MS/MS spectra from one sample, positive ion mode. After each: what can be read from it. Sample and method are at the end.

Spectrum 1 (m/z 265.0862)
91.0542,0.409 (C7H7+ (C10H6O3 lost))
117.0337,0.053 (C8H5O+ (C9H8O2 lost))
119.0492,1.000 (C8H7O+ (C9H6O2 lost))
120.0571,0.765 (C8H8O+•)
145.0284,0.061 (C9H5O2+ (C8H8O lost))
146.0363,0.182 (C9H6O2+•)
219.0792,0.042
237.0916,0.050 (C16H13O2+ (CO lost))
247.0759,0.038
265.0864,0.256 (C17H13O3+ precursor)
ID: The ion is C17H13O3+. Estimated probability 0.98. Retention 162 s.

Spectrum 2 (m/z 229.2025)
70.0653,0.229 (C4H8N+ (C7H17N3O lost))
72.8766,0.067
73.9393,0.055
113.0709,0.143 (C5H9N2O+ (C6H16N2 lost))
155.1180,0.776 (C8H15N2O+ (C3H10N2 lost))
190.9515,0.065
212.1760,0.100 (C11H22N3O+ (NH3 lost))
229.2021,1.000 (C11H25N4O+ precursor)
ID: Ion C11H25N4O+, likely [M+H]+ of C11H24N4O; structure open. Estimated probability 0.90. Retention 164 s.
Chance of each structure for C11H24N4O [M+H]+: 15% NCCCNCCCCN1CCCNC1=O (in silico); 3% N-(3-aminopropyl)-N'-(3-isocyanatopropyl)butane-1,4-diamine, NCCCNCCCCNCCCN=C=O; 82% something else

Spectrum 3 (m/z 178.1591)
58.0656,0.110 (C3H8N+ (C9H12 lost))
91.0541,0.050 (C7H7+ (C5H13N lost))
109.8652,0.022
119.0492,0.186
119.0852,0.045 (C9H11+ (C3H9N lost))
122.0963,0.209 (C8H12N+ (C4H8 lost))
132.0805,0.023
160.0395,0.077
172.9523,0.057
178.1589,1.000 (C12H20N+ precursor)
ID: The ion is C12H20N+. Estimated probability 1.00. Retention 171 s.

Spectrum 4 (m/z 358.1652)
70.0654,0.504 (C4H8N+)
72.0810,0.105 (C4H10N+)
120.0807,0.075 (C8H10N+)
151.0751,0.098 (C9H11O2+)
169.1339,0.168
278.0935,0.674 (C18H14O3+•)
294.0891,0.084 (C18H14O4+•)
309.1123,0.230 (C19H17O4+ (CH7NO lost))
327.1225,0.417 (C19H19O5+ (CH5N lost))
358.1645,1.000 (C20H24NO5+ precursor)
ID: The ion is C20H24NO5+. Estimated probability 1.00. Retention 172 s.

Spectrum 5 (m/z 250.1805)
54.9506,0.023
55.0548,0.145 (C4H7+ (C11H17NO2 lost))
65.0587,0.025
83.0493,0.053 (C5H7O+ (C10H17NO lost))
101.0597,0.245 (C5H9O2+ (C10H15N lost))
150.1277,0.689 (C10H16N+ (C5H8O2 lost))
250.1801,1.000 (C15H24NO2+ precursor)
ID: The ion is C15H24NO2+. Estimated probability 1.00. Retention 173 s.

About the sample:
Source given for the study: environmental samples
Mass spectrometer: Q Exactive
Study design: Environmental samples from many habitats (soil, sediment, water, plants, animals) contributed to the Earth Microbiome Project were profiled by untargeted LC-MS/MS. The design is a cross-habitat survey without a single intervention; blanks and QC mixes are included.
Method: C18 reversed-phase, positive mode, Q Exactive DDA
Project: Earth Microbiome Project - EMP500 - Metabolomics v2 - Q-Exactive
